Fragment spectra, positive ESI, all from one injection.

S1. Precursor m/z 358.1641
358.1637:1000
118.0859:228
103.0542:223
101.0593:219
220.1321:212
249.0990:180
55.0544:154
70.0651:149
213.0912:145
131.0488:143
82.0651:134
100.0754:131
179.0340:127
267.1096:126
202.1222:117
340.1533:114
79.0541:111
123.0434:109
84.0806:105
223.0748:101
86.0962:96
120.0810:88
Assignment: Main product ions: 118.0859 C5H12NO2+, 103.0542 C8H7+, 101.0593 C5H9O2+. Composition C20H24NO5+; not identified further. It comes off at 259 s.

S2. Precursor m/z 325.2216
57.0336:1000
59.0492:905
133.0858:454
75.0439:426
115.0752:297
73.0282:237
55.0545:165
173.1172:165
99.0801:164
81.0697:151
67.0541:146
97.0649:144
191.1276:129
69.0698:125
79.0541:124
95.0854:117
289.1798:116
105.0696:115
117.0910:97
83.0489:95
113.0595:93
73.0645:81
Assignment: C15H33O7+; most likely C15H32O7 as [M+H]+. No structure assigned. It comes off at 264 s.
Possible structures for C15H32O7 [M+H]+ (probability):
0.23 CC(O)COCC(COCC(C)OCC(C)O)OCC(C)O
0.77 none of these

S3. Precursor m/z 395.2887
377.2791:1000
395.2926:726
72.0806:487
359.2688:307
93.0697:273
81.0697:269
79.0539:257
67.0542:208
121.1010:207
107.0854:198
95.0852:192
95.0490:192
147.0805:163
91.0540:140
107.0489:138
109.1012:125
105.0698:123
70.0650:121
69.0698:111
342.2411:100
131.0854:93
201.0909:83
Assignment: Unassigned. It comes off at 278 s.

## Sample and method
Sample origin: Mus musculus
Instrument: Q Exactive
Study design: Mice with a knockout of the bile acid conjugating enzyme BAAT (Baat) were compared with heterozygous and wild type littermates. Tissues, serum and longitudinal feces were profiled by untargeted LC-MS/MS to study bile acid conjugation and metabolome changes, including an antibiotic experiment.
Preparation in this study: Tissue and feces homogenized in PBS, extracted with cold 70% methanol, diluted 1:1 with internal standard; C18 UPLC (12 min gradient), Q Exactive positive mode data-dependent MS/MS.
Extract: 70% methanol
Material: feces
Genotype: wild type
Study: BAAT knockout mouse metabolome
